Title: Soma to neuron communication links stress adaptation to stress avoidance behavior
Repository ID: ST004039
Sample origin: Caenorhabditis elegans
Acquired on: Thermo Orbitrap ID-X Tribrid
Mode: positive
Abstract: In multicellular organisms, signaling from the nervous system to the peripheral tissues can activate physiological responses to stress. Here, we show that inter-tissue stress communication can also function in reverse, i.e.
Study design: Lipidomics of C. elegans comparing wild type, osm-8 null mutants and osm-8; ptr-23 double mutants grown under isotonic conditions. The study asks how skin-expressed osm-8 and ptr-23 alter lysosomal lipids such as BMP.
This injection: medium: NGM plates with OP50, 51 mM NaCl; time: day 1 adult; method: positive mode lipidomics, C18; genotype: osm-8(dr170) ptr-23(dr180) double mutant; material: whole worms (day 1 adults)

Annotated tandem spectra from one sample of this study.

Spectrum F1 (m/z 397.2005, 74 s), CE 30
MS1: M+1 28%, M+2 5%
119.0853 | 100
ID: Ion formula C24H29O5+; adduct and structure open.
Annotated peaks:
- 119.0853 = C9H11+
Structure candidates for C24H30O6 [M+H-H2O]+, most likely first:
- Dimethyldibenzylidene sorbitol, Cc1ccc(C2OC3COC(c4ccc(C)c(C)c4)OC3C(C(O)CO)O2)cc1C 0.21
- Cc1ccc(C)c(C2OC3COC(c4cc(C)ccc4C)OC3C(C(O)CO)O2)c1 0.07
- something else 0.72

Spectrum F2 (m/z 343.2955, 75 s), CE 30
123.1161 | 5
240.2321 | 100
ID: Ion formula C19H39N2O3+; adduct and structure open. Likely class: Carboxylic acids and derivatives.
Annotated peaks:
- 240.2321 = C15H30NO+
- 123.1161 = C9H15+

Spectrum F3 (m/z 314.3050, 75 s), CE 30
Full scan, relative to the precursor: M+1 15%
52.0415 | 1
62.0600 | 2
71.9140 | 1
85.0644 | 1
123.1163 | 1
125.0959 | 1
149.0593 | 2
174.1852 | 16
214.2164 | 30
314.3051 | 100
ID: Ion C19H40NO2+, likely [M+H]+ of C19H39NO2; structure open.
Annotated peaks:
- 314.3051 = precursor
- 214.2164 = C13H28NO+
- 174.1852 = C10H24NO+
- 85.0644 = C5H9O+
- 62.0600 = C2H8NO+

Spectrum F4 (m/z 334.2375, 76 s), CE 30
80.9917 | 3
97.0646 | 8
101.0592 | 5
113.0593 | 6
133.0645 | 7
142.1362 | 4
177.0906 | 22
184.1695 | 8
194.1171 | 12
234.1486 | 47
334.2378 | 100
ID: Ion C20H32NO3+, likely [M+H]+ of C20H31NO3; structure open.
Annotated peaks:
- 334.2378 = precursor
- 234.1486 = C14H20NO2+
- 194.1171 = C11H16NO2+
- 184.1695 = C11H22NO+
- 177.0906 = C11H13O2+
- 133.0645 = C9H9O+
- 113.0593 = C6H9O2+
- 101.0592 = C5H9O2+
- 97.0646 = C6H9O+

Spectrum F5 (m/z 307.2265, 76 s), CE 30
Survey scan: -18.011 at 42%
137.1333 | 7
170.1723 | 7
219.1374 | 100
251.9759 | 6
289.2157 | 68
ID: Ion formula C19H31O3+; adduct and structure open.
Annotated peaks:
- 289.2157 = C19H29O2+ (loss of H2O)
- 219.1374 = C14H19O2+ (loss of C5H12O)
Structure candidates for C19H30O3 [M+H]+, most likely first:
- Oxandrolone, CC12COC(=O)CC1CCC1C2CCC2(C)C1CCC2(C)O 0.26
- something else 0.74

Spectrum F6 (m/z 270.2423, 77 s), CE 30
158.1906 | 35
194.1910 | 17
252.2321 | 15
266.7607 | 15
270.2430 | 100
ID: Ion formula C16H32NO2+; adduct and structure open.
Annotated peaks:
- 270.2430 = precursor
- 252.2321 = C16H30NO+ (loss of H2O)
- 158.1906 = C10H24N+

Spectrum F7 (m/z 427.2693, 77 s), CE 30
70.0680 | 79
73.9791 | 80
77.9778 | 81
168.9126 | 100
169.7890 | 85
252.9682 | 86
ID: No annotation.

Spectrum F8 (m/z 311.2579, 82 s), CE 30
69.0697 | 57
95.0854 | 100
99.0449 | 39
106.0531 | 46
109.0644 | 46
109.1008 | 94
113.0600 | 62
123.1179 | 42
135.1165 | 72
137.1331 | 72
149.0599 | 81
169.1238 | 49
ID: C19H34O3, seen as [M+H]+; assigned to S-Methoprene, COC(C)(C)CCCC(C)CC=CC(C)=CC(=O)OC(C)C. Likely class: Prenol lipids.
Annotated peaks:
- 137.1331 = C10H17+
- 135.1165 = C10H15+
- 113.0600 = C6H9O2+
- 109.1008 = C8H13+
- 109.0644 = C7H9O+
- 95.0854 = C7H11+
- 69.0697 = C5H9+
Structure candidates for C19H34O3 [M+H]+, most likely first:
- S-Methoprene, COC(C)(C)CCCC(C)CC=CC(C)=CC(=O)OC(C)C 0.93
- something else 0.07

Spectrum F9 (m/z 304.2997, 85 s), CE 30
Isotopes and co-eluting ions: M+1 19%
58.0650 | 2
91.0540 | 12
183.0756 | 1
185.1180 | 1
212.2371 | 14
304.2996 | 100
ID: Ion formula C21H38N+; adduct and structure open. Likely class: Benzene and substituted derivatives.
Annotated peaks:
- 304.2996 = precursor
- 212.2371 = C14H30N+ (loss of C7H8)
- 91.0540 = C7H7+
- 58.0650 = C3H8N+

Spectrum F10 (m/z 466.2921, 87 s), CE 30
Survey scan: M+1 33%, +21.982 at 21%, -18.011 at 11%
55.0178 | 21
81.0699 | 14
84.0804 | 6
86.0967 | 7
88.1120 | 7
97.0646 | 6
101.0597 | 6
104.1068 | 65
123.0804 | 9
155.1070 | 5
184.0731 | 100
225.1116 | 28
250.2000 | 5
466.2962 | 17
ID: LPC 14:1, C22H44NO7P, [M+H]+; lysophosphatidylcholine by its class-specific fragments. The chain is known only by its carbons and double bonds.
Annotated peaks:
- 466.2962 = precursor
- 250.2000 = C12H28NO4+
- 225.1116 = C12H17O4+
- 184.0731 = C5H15NO4P+
- 155.1070 = C9H15O2+
- 123.0804 = C8H11O+
- 104.1068 = C5H14NO+
- 101.0597 = C5H9O2+
- 97.0646 = C6H9O+
- 88.1120 = C5H14N+
- 86.0967 = C5H12N+
- 84.0804 = C5H10N+
- 81.0699 = C6H9+
- 55.0178 = C3H3O+

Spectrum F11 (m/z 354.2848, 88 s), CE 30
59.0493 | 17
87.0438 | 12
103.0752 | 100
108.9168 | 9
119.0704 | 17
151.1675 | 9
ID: Ion C17H40NO6+, likely [M+NH4]+ of C17H36O6; structure open. Likely class: Organooxygen compounds.
Annotated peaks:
- 119.0704 = C5H11O3+
- 103.0752 = C5H11O2+
- 87.0438 = C4H7O2+
- 59.0493 = C3H7O+
Structure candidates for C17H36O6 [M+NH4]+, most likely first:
- CCCCOCCOCCOCOCCOCCOCCCC 0.42
- something else 0.58

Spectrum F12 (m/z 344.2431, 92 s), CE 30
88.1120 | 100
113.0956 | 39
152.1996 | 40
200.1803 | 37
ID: Ion formula C18H34NO5+; adduct and structure open.
Annotated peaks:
- 113.0956 = C7H13O+
- 88.1120 = C5H14N+

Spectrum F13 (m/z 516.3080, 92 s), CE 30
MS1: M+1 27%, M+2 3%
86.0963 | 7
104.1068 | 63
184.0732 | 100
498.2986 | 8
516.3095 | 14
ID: Lipid: LPC 18:4 (C26H46NO7P, [M+H]+). Double-bond position and branching are not determined.
Annotated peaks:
- 516.3095 = precursor
- 184.0732 = C5H15NO4P+
- 104.1068 = C5H14NO+
- 86.0963 = C5H12N+

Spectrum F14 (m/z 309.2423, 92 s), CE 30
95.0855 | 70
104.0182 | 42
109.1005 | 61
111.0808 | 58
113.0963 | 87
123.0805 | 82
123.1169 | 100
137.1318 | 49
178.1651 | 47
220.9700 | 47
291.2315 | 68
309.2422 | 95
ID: Ion formula C19H33O3+; adduct and structure open. May be an in-source fragment.
Annotated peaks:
- 309.2422 = precursor
- 291.2315 = C19H31O2+ (loss of H2O)
- 137.1318 = C10H17+
- 123.1169 = C9H15+
- 123.0805 = C8H11O+
- 113.0963 = C7H13O+
- 111.0808 = C7H11O+
- 109.1005 = C8H13+
- 95.0855 = C7H11+

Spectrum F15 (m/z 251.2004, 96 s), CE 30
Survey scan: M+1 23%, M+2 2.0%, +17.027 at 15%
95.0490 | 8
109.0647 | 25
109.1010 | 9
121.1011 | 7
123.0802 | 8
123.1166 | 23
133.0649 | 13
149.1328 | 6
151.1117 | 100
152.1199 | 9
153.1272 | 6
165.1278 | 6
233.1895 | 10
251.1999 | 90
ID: Ion formula C16H27O2+; adduct and structure open.
Annotated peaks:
- 251.1999 = precursor
- 233.1895 = C16H25O+ (loss of H2O)
- 165.1278 = C11H17O+ (loss of C5H10O)
- 153.1272 = C10H17O+ (loss of C6H10O)
- 151.1117 = C10H15O+
- 149.1328 = C11H17+
- 133.0649 = C9H9O+
- 123.1166 = C9H15+
- 123.0802 = C8H11O+
- 121.1011 = C9H13+
- 109.1010 = C8H13+
- 109.0647 = C7H9O+
- 95.0490 = C6H7O+

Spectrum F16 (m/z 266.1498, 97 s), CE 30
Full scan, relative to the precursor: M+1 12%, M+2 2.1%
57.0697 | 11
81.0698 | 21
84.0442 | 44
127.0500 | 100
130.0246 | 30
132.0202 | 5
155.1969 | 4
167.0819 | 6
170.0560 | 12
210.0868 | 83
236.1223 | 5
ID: Ion C13H20N3O3+, likely [M+H]+ of C13H19N3O3; structure open.
Annotated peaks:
- 210.0868 = C9H12N3O3+ (loss of C4H8)
- 170.0560 = C6H8N3O3+ (loss of C7H12)
- 167.0819 = C8H11N2O2+ (loss of C5H9NO)
- 130.0246 = C3H4N3O3+
- 127.0500 = C5H7N2O2+
- 84.0442 = C4H6NO+
- 81.0698 = C6H9+
- 57.0697 = C4H9+
Structure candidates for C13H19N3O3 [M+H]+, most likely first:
- C=CCn1c(=O)n(CC=C)c(=O)n(C(C)(C)C)c1=O (in silico) 0.10
- 1-butyl-3,5-bis(prop-2-enyl)-1,3,5-triazinane-2,4,6-trione, C=CCn1c(=O)n(CC=C)c(=O)n(CCCC)c1=O 0.04
- something else 0.86

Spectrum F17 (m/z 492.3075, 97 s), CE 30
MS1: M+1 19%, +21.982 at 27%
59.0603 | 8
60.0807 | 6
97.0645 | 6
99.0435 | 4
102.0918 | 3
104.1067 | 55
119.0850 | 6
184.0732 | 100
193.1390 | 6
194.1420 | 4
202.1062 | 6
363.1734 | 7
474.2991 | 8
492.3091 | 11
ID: LPC 16:2, C24H46NO7P, [M+H]+; lysophosphatidylcholine by its class-specific fragments. Double-bond position and branching are not determined.
Annotated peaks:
- 492.3091 = precursor
- 202.1062 = C9H16NO4+
- 184.0732 = C5H15NO4P+
- 119.0850 = C9H11+
- 104.1067 = C5H14NO+
- 97.0645 = C6H9O+
- 60.0807 = C3H10N+

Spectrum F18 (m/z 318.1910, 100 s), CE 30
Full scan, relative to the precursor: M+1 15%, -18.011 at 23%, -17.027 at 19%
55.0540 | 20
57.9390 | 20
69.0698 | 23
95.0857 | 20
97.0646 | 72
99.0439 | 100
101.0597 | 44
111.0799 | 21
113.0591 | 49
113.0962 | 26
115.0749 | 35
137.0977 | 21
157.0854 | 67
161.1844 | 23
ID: Tentative composition C15H28NO6+.
Annotated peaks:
- 157.0854 = C8H13O3+
- 115.0749 = C6H11O2+
- 113.0962 = C7H13O+
- 113.0591 = C6H9O2+
- 111.0799 = C7H11O+
- 101.0597 = C5H9O2+
- 99.0439 = C5H7O2+
- 97.0646 = C6H9O+
- 95.0857 = C7H11+
- 69.0698 = C5H9+
- 55.0540 = C4H7+

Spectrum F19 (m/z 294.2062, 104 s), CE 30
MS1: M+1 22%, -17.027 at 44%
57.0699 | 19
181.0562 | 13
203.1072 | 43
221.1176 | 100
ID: Ion formula C17H28NO3+; adduct and structure open.
Annotated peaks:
- 221.1176 = C13H17O3+ (loss of C4H11N)
- 57.0699 = C4H9+

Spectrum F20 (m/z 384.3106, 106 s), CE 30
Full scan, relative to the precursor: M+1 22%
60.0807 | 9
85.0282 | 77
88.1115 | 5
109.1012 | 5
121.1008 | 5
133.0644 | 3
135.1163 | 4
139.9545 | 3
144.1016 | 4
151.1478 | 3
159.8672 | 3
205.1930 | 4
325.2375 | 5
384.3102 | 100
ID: [M+H]+ of CAR 15:1, C22H41NO4 (rule-based lipid annotation).
Annotated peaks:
- 384.3102 = precursor
- 325.2375 = C19H33O4+ (loss of C3H9N)
- 151.1478 = C11H19+
- 144.1016 = C7H14NO2+
- 135.1163 = C10H15+
- 121.1008 = C9H13+
- 109.1012 = C8H13+
- 88.1115 = C5H14N+
- 85.0282 = C4H5O2+
- 60.0807 = C3H10N+

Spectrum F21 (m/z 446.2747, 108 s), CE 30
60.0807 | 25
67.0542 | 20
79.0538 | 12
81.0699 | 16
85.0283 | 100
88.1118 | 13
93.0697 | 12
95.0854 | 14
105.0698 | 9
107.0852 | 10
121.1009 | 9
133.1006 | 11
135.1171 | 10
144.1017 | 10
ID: Ion C22H40NO8+, likely [M+H]+ of C22H39NO8; structure open. Likely class: Fatty Acyls.
Annotated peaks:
- 144.1017 = C7H14NO2+
- 135.1171 = C10H15+
- 133.1006 = C10H13+
- 121.1009 = C9H13+
- 107.0852 = C8H11+
- 105.0698 = C8H9+
- 95.0854 = C7H11+
- 93.0697 = C7H9+
- 88.1118 = C5H14N+
- 85.0283 = C4H5O2+
- 81.0699 = C6H9+
- 79.0538 = C6H7+
- 67.0542 = C5H7+
- 60.0807 = C3H10N+

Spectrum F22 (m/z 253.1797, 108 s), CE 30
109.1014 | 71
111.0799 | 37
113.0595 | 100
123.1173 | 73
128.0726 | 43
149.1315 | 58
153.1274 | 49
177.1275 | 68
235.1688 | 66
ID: Ion C15H25O3+, likely [M+H]+ of C15H24O3; structure open.
Annotated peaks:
- 235.1688 = C15H23O2+ (loss of H2O)
- 177.1275 = C12H17O+ (loss of C3H8O2)
- 153.1274 = C10H17O+
- 149.1315 = C11H17+
- 123.1173 = C9H15+
- 113.0595 = C6H9O2+
- 111.0799 = C7H11O+
- 109.1014 = C8H13+

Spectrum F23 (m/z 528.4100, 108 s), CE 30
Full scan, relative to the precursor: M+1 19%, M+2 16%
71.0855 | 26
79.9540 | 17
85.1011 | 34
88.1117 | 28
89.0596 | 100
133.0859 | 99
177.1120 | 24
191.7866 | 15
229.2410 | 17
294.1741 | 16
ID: Ion formula C26H58NO9+; adduct and structure open. Likely class: Organooxygen compounds.
Annotated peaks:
- 177.1120 = C8H17O4+
- 133.0859 = C6H13O3+
- 89.0596 = C4H9O2+
- 85.1011 = C6H13+
- 71.0855 = C5H11+

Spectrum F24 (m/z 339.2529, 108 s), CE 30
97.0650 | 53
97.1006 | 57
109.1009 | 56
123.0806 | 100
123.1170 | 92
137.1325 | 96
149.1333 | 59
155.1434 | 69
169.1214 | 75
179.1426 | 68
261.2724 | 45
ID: Ion formula C20H35O4+; adduct and structure open.
Annotated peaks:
- 179.1426 = C12H19O+
- 169.1214 = C10H17O2+
- 155.1434 = C10H19O+
- 137.1325 = C10H17+
- 123.1170 = C9H15+
- 123.0806 = C8H11O+
- 109.1009 = C8H13+
- 97.1006 = C7H13+
- 97.0650 = C6H9O+

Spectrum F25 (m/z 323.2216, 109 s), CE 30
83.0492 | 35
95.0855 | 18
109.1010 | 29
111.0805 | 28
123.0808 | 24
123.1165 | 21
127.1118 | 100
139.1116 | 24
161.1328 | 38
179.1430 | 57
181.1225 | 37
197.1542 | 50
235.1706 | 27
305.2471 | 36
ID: Ion formula C19H31O4+; adduct and structure open.
Annotated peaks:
- 197.1542 = C12H21O2+
- 181.1225 = C11H17O2+
- 179.1430 = C12H19O+
- 161.1328 = C12H17+
- 139.1116 = C9H15O+
- 127.1118 = C8H15O+
- 123.1165 = C9H15+
- 123.0808 = C8H11O+
- 111.0805 = C7H11O+
- 109.1010 = C8H13+
- 95.0855 = C7H11+
- 83.0492 = C5H7O+

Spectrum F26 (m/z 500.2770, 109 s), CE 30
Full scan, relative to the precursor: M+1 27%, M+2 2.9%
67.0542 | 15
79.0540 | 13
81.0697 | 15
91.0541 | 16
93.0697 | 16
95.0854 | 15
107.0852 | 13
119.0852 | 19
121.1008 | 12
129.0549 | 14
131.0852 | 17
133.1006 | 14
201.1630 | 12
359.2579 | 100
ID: LPE 20:5, C25H42NO7P, [M+H]+; lysophosphatidylethanolamine by its class-specific fragments.
Annotated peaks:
- 359.2579 = C23H35O3+
- 201.1630 = C15H21+
- 133.1006 = C10H13+
- 131.0852 = C10H11+
- 129.0549 = C6H9O3+
- 121.1008 = C9H13+
- 119.0852 = C9H11+
- 107.0852 = C8H11+
- 95.0854 = C7H11+
- 93.0697 = C7H9+
- 91.0541 = C7H7+
- 81.0697 = C6H9+
- 79.0540 = C6H7+
- 67.0542 = C5H7+

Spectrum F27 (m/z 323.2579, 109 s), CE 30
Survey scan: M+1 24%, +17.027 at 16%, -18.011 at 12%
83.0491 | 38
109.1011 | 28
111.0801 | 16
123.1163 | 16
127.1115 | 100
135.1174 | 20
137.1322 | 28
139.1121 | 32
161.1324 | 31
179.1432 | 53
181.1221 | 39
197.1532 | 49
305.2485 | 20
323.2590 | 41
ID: Ion formula C20H35O3+; adduct and structure open.
Annotated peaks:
- 323.2590 = precursor
- 197.1532 = C12H21O2+
- 181.1221 = C11H17O2+
- 179.1432 = C12H19O+
- 161.1324 = C12H17+
- 139.1121 = C9H15O+
- 137.1322 = C10H17+
- 135.1174 = C10H15+
- 127.1115 = C8H15O+
- 123.1163 = C9H15+
- 111.0801 = C7H11O+
- 109.1011 = C8H13+
- 83.0491 = C5H7O+

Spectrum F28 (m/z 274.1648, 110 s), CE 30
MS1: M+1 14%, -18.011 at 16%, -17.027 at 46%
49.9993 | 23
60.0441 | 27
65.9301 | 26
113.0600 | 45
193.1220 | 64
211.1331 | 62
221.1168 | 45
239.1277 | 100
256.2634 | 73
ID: Ion formula C13H24NO5+; adduct and structure open.
Annotated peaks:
- 239.1277 = C13H19O4+ (loss of H2O + NH3)
- 221.1168 = C13H17O3+ (loss of 2 H2O + NH3)
- 211.1331 = C12H19O3+ (loss of CH5NO2)
- 193.1220 = C12H17O2+ (loss of CH7NO3)
- 113.0600 = C6H9O2+

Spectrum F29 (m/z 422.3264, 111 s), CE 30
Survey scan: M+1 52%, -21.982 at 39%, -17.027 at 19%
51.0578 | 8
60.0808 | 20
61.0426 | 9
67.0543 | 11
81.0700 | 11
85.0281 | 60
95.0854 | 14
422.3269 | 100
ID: Ion formula C25H44NO4+; adduct and structure open. Likely class: Fatty Acyls.
Annotated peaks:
- 422.3269 = precursor
- 95.0854 = C7H11+
- 85.0281 = C4H5O2+
- 81.0700 = C6H9+
- 67.0543 = C5H7+
- 60.0808 = C3H10N+

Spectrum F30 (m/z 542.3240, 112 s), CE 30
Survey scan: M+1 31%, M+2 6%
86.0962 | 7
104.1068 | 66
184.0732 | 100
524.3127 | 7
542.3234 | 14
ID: Fragments are those of a lysophosphatidylcholine. Mass fits LPC 20:5, C28H48NO7P, as [M+H]+. Double-bond position and branching are not determined.
Annotated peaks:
- 542.3234 = precursor
- 524.3127 = C28H47NO6P+ (loss of H2O)
- 184.0732 = C5H15NO4P+
- 104.1068 = C5H14NO+
- 86.0962 = C5H12N+

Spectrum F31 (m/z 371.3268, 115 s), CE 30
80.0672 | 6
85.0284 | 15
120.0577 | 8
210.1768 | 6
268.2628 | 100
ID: Ion formula C21H43N2O3+; adduct and structure open.
Annotated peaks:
- 268.2628 = C17H34NO+
- 85.0284 = C4H5O2+

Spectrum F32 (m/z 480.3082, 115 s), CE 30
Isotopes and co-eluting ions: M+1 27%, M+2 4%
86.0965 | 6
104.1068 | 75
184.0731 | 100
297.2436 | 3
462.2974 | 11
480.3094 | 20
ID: Fragments are those of a lysophosphatidylcholine. Mass fits LPC 15:1, C23H46NO7P, as [M+H]+.
Annotated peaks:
- 480.3094 = precursor
- 462.2974 = C23H45NO6P+ (loss of H2O)
- 184.0731 = C5H15NO4P+
- 104.1068 = C5H14NO+
- 86.0965 = C5H12N+

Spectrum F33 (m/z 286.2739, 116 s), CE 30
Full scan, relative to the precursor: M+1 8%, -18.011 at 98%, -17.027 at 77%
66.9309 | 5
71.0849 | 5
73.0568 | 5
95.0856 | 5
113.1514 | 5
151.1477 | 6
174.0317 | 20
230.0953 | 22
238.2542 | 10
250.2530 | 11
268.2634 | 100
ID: Ion C17H36NO2+, likely [M+H]+ of C17H35NO2; structure open.
Annotated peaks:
- 268.2634 = C17H34NO+ (loss of H2O)
- 250.2530 = C17H32N+ (loss of 2 H2O)
- 151.1477 = C11H19+
- 95.0856 = C7H11+
- 71.0849 = C5H11+
